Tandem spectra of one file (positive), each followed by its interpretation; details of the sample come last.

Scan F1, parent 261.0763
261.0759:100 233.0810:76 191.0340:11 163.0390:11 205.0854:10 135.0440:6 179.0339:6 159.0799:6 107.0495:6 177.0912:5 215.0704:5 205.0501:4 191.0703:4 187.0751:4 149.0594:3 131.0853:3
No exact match. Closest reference: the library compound, Cc1oc(=O)c2c(O)cc(O)c(C=O)c2c1C ([M+H]+ 235.0601), shifted by +26.0157 (+C2H2). 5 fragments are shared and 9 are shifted. So [M+H]+ of C14H12O5. The link is tentative. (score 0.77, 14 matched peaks). Retention 839 s.
Peak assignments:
261.0759 C14H13O5+ precursor
233.0810 C13H13O4+
215.0704 C13H11O3+
205.0854 C12H13O3+
191.0703 C11H11O3+
191.0340 C10H7O4+
187.0751 C12H11O2+
177.0912 C11H13O2+
163.0390 C9H7O3+
159.0799 C11H11O+
135.0440 C8H7O2+
131.0853 C10H11+
107.0495 C7H7O+

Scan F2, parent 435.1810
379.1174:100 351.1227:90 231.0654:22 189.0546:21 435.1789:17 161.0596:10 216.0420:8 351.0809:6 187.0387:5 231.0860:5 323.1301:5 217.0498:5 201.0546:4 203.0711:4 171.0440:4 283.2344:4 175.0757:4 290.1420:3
Ion formula C26H27O6+; adduct and structure open. Estimated probability 0.99. Retention 839 s.
Structure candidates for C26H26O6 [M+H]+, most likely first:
Lonchocarpic acid, COc1c2c(c(CC=C(C)C)c3oc(=O)c(-c4ccc(O)cc4)c(O)c13)OC(C)(C)C=C2: 9%
Scandenin, COc1c(CC=C(C)C)c2c(c3oc(=O)c(-c4ccc(O)cc4)c(O)c13)C=CC(C)(C)O2: 5%
COc1ccc(-c2c(O)c3c(O)c(CC=C(C)C)c4c(c3oc2=O)C=CC(C)(C)O4)cc1 (in silico): 3%
none of these: 83%
Peak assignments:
435.1789 C26H27O6+ precursor
379.1174 C22H19O6+
351.1227 C21H19O5+
231.0860 C10H15O6+
231.0654 C13H11O4+
217.0498 C12H9O4+
203.0711 C12H11O3+
201.0546 C12H9O3+
189.0546 C11H9O3+
187.0387 C11H7O3+
171.0440 C11H7O2+
161.0596 C10H9O2+

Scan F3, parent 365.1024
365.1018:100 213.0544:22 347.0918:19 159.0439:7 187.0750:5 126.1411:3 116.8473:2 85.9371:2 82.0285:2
Ion formula C21H17O6+; adduct and structure open. Estimated probability 0.99. Retention 876 s.
Peak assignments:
365.1018 C21H17O6+ precursor
347.0918 C21H15O5+
213.0544 C13H9O3+
187.0750 C12H11O2+
159.0439 C10H7O2+

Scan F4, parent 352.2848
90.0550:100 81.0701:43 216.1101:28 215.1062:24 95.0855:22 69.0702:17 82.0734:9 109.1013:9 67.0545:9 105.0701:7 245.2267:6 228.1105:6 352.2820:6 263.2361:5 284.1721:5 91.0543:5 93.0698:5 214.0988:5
Level 3: C21H37NO3 | [M+H]+ | FA 18:2 amide of alanine or isomer. The chain is known only by its carbons and double bonds. Retention 902 s.
Peak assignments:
352.2820 C21H38NO3+ precursor
263.2361 C18H31O+
245.2267 C18H29+
109.1013 C8H13+
105.0701 C8H9+
95.0855 C7H11+
93.0698 C7H9+
91.0543 C7H7+
90.0550 C3H8NO2+
81.0701 C6H9+
69.0702 C5H9+
67.0545 C5H7+

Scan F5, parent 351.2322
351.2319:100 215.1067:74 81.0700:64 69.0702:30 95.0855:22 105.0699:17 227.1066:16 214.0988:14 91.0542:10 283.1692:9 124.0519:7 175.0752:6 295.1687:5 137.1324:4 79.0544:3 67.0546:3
Ion formula C24H31O2+; adduct and structure open. Estimated probability 0.99. Retention 903 s.
Peak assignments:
351.2319 C24H31O2+ precursor
295.1687 C20H23O2+
283.1692 C19H23O2+
227.1066 C15H15O2+
215.1067 C14H15O2+
214.0988 C14H14O2+•
175.0752 C11H11O2+
137.1324 C10H17+
105.0699 C8H9+
95.0855 C7H11+
91.0542 C7H7+
81.0700 C6H9+
79.0544 C6H7+
69.0702 C5H9+

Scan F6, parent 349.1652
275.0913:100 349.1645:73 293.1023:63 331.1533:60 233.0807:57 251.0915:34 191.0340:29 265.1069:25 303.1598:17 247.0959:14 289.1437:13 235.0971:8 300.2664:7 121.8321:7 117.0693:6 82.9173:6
Ion formula C19H25O6+; adduct and structure open. Estimated probability 1.00. Retention 907 s.
Peak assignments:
349.1645 C19H25O6+ precursor
331.1533 C19H23O5+
303.1598 C18H23O4+
293.1023 C15H17O6+
289.1437 C17H21O4+
275.0913 C15H15O5+
265.1069 C14H17O5+
251.0915 C13H15O5+
247.0959 C14H15O4+
235.0971 C13H15O4+
233.0807 C13H13O4+
191.0340 C10H7O4+
117.0693 C9H9+

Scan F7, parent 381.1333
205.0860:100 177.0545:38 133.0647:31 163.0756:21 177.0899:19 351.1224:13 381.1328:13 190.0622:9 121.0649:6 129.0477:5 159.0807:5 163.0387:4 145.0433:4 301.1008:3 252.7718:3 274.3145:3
Ion formula probably C22H21O6+. Estimated probability 0.56. Retention 927 s.
Peak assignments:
381.1328 C22H21O6+ precursor
351.1224 C21H19O5+
205.0860 C12H13O3+
177.0545 C10H9O3+
163.0756 C10H11O2+
163.0387 C9H7O3+
159.0807 C11H11O+
133.0647 C9H9O+
121.0649 C8H9O+

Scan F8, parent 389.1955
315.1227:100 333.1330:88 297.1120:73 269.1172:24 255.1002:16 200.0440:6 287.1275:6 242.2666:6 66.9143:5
Neutral formula C22H28O6 ([M+H]+); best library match 5,7-dihydroxy-4-(1-hydroxypropyl)-6-(3-methylbut-2-en-1-yl)-8-(3-methylbutanoyl)-2H-chromen-2-one, SMILES CCC(O)c1cc(=O)oc2c(C(=O)CC(C)C)c(O)c(CC=C(C)C)c(O)c12. Isomers are not excluded. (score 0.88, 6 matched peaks). Retention 928 s.
Peak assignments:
333.1330 C18H21O6+
315.1227 C18H19O5+
287.1275 C17H19O4+
269.1172 C17H17O3+

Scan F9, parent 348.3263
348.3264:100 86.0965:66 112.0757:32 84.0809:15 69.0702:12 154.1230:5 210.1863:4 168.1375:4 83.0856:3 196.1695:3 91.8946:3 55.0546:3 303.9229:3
Ion formula C23H42NO+; adduct and structure open. Estimated probability 1.00. Retention 932 s.
Peak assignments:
348.3264 C23H42NO+ precursor
210.1863 C13H24NO+
196.1695 C12H22NO+
168.1375 C10H18NO+
154.1230 C9H16NO+
112.0757 C6H10NO+
86.0965 C5H12N+
84.0809 C5H10N+
83.0856 C6H11+
69.0702 C5H9+
55.0546 C4H7+

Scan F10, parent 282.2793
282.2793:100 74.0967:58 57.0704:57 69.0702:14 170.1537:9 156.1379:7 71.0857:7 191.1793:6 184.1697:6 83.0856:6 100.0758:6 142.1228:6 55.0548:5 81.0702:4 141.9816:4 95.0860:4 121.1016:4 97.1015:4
Ion formula C18H36NO+; adduct and structure open. Likely class: Fatty Acyls. Estimated probability 0.99. Retention 932 s.
Peak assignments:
282.2793 C18H36NO+ precursor
184.1697 C11H22NO+
170.1537 C10H20NO+
156.1379 C9H18NO+
142.1228 C8H16NO+
121.1016 C9H13+
100.0758 C5H10NO+
97.1015 C7H13+
95.0860 C7H11+
83.0856 C6H11+
81.0702 C6H9+
74.0967 C4H12N+
71.0857 C5H11+
69.0702 C5H9+
57.0704 C4H9+
55.0548 C4H7+

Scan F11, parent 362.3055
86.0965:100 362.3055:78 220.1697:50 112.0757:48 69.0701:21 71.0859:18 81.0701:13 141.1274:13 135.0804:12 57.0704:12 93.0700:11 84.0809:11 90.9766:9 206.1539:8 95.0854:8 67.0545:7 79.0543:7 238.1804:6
Ion formula C23H40NO2+; adduct and structure open. Estimated probability 0.94. Retention 941 s.
Peak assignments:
362.3055 C23H40NO2+ precursor
238.1804 C14H24NO2+
220.1697 C14H22NO+
206.1539 C13H20NO+
141.1274 C9H17O+
135.0804 C9H11O+
112.0757 C6H10NO+
95.0854 C7H11+
93.0700 C7H9+
86.0965 C5H12N+
84.0809 C5H10N+
81.0701 C6H9+
79.0543 C6H7+
71.0859 C5H11+
69.0701 C5H9+
67.0545 C5H7+
57.0704 C4H9+

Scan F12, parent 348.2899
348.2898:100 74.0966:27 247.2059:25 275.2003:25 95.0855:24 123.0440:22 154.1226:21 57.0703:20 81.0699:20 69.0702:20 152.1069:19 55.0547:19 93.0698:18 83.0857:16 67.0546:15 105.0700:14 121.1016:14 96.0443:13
Ion formula C22H38NO2+; adduct and structure open. Estimated probability 0.97. Retention 946 s.
Peak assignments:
348.2898 C22H38NO2+ precursor
275.2003 C18H27O2+
247.2059 C17H27O+
154.1226 C9H16NO+
152.1069 C9H14NO+
123.0440 C7H7O2+
121.1016 C9H13+
105.0700 C8H9+
96.0443 C5H6NO+
95.0855 C7H11+
93.0698 C7H9+
83.0857 C6H11+
81.0699 C6H9+
74.0966 C4H12N+
69.0702 C5H9+
67.0546 C5H7+
57.0703 C4H9+
55.0547 C4H7+

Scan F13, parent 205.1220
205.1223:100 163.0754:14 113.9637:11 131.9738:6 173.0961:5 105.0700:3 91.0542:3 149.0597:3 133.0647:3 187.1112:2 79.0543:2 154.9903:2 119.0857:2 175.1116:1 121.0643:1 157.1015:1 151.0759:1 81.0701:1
Ion formula C13H17O2+; adduct and structure open. Estimated probability 0.93. Retention 947 s.
Peak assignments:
205.1223 C13H17O2+ precursor
187.1112 C13H15O+
175.1116 C12H15O+
173.0961 C12H13O+
163.0754 C10H11O2+
157.1015 C12H13+
151.0759 C9H11O2+
149.0597 C9H9O2+
133.0647 C9H9O+
121.0643 C8H9O+
119.0857 C9H11+
105.0700 C8H9+
91.0542 C7H7+
81.0701 C6H9+
79.0543 C6H7+

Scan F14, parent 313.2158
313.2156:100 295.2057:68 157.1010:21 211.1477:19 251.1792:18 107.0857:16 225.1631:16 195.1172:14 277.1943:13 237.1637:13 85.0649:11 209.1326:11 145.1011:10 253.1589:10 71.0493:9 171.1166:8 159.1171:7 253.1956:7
Ion formula C21H29O2+; adduct and structure open. Estimated probability 1.00. Retention 949 s.
Peak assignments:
313.2156 C21H29O2+ precursor
295.2057 C21H27O+
277.1943 C21H25+
253.1956 C19H25+
253.1589 C18H21O+
251.1792 C19H23+
237.1637 C18H21+
225.1631 C17H21+
211.1477 C16H19+
209.1326 C16H17+
195.1172 C15H15+
171.1166 C13H15+
159.1171 C12H15+
157.1010 C12H13+
145.1011 C11H13+
107.0857 C8H11+
85.0649 C5H9O+
71.0493 C4H7O+

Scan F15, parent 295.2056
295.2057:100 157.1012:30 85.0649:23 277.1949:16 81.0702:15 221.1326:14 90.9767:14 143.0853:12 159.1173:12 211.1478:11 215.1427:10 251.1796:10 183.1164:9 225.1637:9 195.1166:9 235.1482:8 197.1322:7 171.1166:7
Ion formula C21H27O+; adduct and structure open. Likely class: Steroids and steroid derivatives. Estimated probability 0.99. May be an in-source fragment of F14. Retention 950 s.
Peak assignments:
295.2057 C21H27O+ precursor
277.1949 C21H25+
251.1796 C19H23+
235.1482 C18H19+
225.1637 C17H21+
221.1326 C17H17+
215.1427 C15H19O+
211.1478 C16H19+
197.1322 C15H17+
195.1166 C15H15+
183.1164 C14H15+
171.1166 C13H15+
159.1173 C12H15+
157.1012 C12H13+
143.0853 C11H11+
85.0649 C5H9O+
81.0702 C6H9+

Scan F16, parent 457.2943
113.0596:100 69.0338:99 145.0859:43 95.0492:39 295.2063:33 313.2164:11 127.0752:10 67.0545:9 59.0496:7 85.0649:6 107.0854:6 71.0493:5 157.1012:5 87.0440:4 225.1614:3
Ion formula C28H41O5+; adduct and structure open. Likely class: Steroids and steroid derivatives. Estimated probability 0.92. Retention 951 s.
Peak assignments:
313.2164 C21H29O2+
295.2063 C21H27O+
157.1012 C12H13+
145.0859 C7H13O3+
127.0752 C7H11O2+
113.0596 C6H9O2+
107.0854 C8H11+
95.0492 C6H7O+
85.0649 C5H9O+
71.0493 C4H7O+
69.0338 C4H5O+
67.0545 C5H7+
59.0496 C3H7O+

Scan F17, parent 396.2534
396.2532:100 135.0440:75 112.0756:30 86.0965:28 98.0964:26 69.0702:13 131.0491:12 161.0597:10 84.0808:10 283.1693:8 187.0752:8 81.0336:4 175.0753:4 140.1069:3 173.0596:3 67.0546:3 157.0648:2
[M+H]+, C25H33NO3, O=C(C=CC=CCCCCCCC=Cc1ccc2c(c1)OCO2)N1CCCCC1, Piperchabamide c [level 2] Chain, branch and double-bond positions are not determined. Retention 958 s.
Peak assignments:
396.2532 C25H34NO3+ precursor
187.0752 C12H11O2+
175.0753 C11H11O2+
173.0596 C11H9O2+
161.0597 C10H9O2+
157.0648 C11H9O+
140.1069 C8H14NO+
135.0440 C8H7O2+
131.0491 C9H7O+
112.0756 C6H10NO+
98.0964 C6H12N+
86.0965 C5H12N+
84.0808 C5H10N+
81.0336 C5H5O+
69.0702 C5H9+
67.0546 C5H7+

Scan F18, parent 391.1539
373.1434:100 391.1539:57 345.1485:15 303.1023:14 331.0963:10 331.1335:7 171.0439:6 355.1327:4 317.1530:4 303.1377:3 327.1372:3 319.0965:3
Putatively Mesuagin (C24H22O5, [M+H]+): CC(C)C(=O)c1c2c(c3oc(=O)cc(-c4ccccc4)c3c1O)C=CC(C)(C)O2. Retention 969 s.
Peak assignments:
391.1539 C24H23O5+ precursor
373.1434 C24H21O4+
355.1327 C24H19O3+
345.1485 C23H21O3+
331.1335 C22H19O3+
331.0963 C21H15O4+
327.1372 C23H19O2+
319.0965 C20H15O4+
317.1530 C22H21O2+
303.1377 C21H19O2+
303.1023 C20H15O3+
171.0439 C11H7O2+

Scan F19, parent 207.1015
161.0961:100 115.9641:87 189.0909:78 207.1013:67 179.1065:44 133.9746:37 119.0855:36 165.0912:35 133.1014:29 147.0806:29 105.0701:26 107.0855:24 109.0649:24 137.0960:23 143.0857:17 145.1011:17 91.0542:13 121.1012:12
Ion formula C12H15O3+; adduct and structure open. Estimated probability 0.99. Retention 970 s.
Peak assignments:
207.1013 C12H15O3+ precursor
189.0909 C12H13O2+
179.1065 C11H15O2+
165.0912 C10H13O2+
161.0961 C11H13O+
147.0806 C10H11O+
145.1011 C11H13+
143.0857 C11H11+
137.0960 C9H13O+
133.1014 C10H13+
121.1012 C9H13+
119.0855 C9H11+
109.0649 C7H9O+
107.0855 C8H11+
105.0701 C8H9+
91.0542 C7H7+

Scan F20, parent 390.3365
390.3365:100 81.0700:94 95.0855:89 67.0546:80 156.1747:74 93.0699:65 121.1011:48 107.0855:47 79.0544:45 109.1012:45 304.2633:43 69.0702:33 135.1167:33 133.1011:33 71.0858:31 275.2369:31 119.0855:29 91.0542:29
Ion formula probably C25H44NO2+. Another ion of the same compound would help confirm this. Estimated probability 0.84. Retention 973 s.
Peak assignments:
390.3365 C25H44NO2+ precursor
304.2633 C20H34NO+
275.2369 C19H31O+
156.1747 C10H22N+
135.1167 C10H15+
133.1011 C10H13+
121.1011 C9H13+
119.0855 C9H11+
109.1012 C8H13+
107.0855 C8H11+
95.0855 C7H11+
93.0699 C7H9+
91.0542 C7H7+
81.0700 C6H9+
79.0544 C6H7+
71.0858 C5H11+
69.0702 C5H9+
67.0546 C5H7+

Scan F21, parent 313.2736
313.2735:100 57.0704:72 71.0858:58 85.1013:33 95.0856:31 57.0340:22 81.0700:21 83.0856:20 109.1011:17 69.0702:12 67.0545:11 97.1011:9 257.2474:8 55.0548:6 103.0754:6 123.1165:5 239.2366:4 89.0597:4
Ion formula C19H37O3+; adduct and structure open. Estimated probability 1.00. Retention 974 s.
Peak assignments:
313.2735 C19H37O3+ precursor
257.2474 C16H33O2+
239.2366 C16H31O+
123.1165 C9H15+
109.1011 C8H13+
103.0754 C5H11O2+
97.1011 C7H13+
95.0856 C7H11+
85.1013 C6H13+
83.0856 C6H11+
81.0700 C6H9+
71.0858 C5H11+
69.0702 C5H9+
67.0545 C5H7+
57.0704 C4H9+
57.0340 C3H5O+
55.0548 C4H7+

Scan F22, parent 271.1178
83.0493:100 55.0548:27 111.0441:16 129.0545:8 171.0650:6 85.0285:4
Ion formula C13H19O6+; adduct and structure open. Estimated probability 1.00. Retention 993 s.
Peak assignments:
171.0650 C8H11O4+
129.0545 C6H9O3+
111.0441 C6H7O2+
85.0285 C4H5O2+
83.0493 C5H7O+
55.0548 C4H7+

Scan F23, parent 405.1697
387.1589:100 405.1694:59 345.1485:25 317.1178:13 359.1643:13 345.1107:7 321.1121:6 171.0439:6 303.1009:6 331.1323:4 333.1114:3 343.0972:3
Ion formula probably C25H25O5+. Estimated probability 0.63. Retention 998 s.
Structure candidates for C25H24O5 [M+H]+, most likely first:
Inophyllum D, CC1Oc2c3c(c4c(-c5ccccc5)cc(=O)oc4c2C(O)C1C)OC(C)(C)C=C3: 30%
none of these: 70%
Peak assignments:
405.1694 C25H25O5+ precursor
387.1589 C25H23O4+
359.1643 C24H23O3+
345.1485 C23H21O3+
321.1121 C20H17O4+
317.1178 C21H17O3+
303.1009 C20H15O3+
171.0439 C11H7O2+

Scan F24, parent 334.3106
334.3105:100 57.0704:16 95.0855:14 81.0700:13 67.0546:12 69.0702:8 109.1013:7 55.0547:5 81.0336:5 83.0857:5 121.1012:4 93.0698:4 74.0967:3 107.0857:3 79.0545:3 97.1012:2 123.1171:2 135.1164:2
Ion formula C22H40NO+; adduct and structure open. Estimated probability 1.00. Retention 1034 s.
Peak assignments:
334.3105 C22H40NO+ precursor
135.1164 C10H15+
123.1171 C9H15+
121.1012 C9H13+
109.1013 C8H13+
107.0857 C8H11+
97.1012 C7H13+
95.0855 C7H11+
93.0698 C7H9+
83.0857 C6H11+
81.0700 C6H9+
81.0336 C5H5O+
79.0545 C6H7+
74.0967 C4H12N+
69.0702 C5H9+
67.0546 C5H7+
57.0704 C4H9+
55.0547 C4H7+

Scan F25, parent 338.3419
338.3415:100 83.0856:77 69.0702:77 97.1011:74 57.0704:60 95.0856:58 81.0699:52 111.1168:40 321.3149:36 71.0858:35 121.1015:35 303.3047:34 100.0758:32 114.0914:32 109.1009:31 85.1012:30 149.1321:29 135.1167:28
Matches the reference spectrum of FA 22:1 amide: C22H43NO, ion [M+H]+. Retention 1090 s.
Peak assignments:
338.3415 C22H44NO+ precursor
321.3149 C22H41O+
303.3047 C22H39+
149.1321 C11H17+
135.1167 C10H15+
121.1015 C9H13+
114.0914 C6H12NO+
111.1168 C8H15+
109.1009 C8H13+
100.0758 C5H10NO+
97.1011 C7H13+
95.0856 C7H11+
85.1012 C6H13+
83.0856 C6H11+
81.0699 C6H9+
71.0858 C5H11+
69.0702 C5H9+
57.0704 C4H9+

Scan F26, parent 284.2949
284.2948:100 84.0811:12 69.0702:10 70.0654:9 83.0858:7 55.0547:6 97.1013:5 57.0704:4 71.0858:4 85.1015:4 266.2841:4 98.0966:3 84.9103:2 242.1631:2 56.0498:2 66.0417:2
Likely formula C18H37NO ([M+H]+, ion C18H38NO+). Estimated probability 0.89. Retention 1093 s.
Structure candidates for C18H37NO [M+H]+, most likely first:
N-octadecylidenehydroxylamine, CCCCCCCCCCCCCCCCCC=NO: 18%
none of these: 82%
Peak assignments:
284.2948 C18H38NO+ precursor
266.2841 C18H36N+
98.0966 C6H12N+
97.1013 C7H13+
85.1015 C6H13+
84.0811 C5H10N+
83.0858 C6H11+
71.0858 C5H11+
70.0654 C4H8N+
69.0702 C5H9+
57.0704 C4H9+
56.0498 C3H6N+
55.0547 C4H7+

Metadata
Mass spectrometer: Q Exactive
Preparation in this study: Natural product library plates analysed by LC-MS/MS, Q Exactive, positive ionisation mode.
This injection: method: Q Exactive, positive mode; material: natural product library plate
Title: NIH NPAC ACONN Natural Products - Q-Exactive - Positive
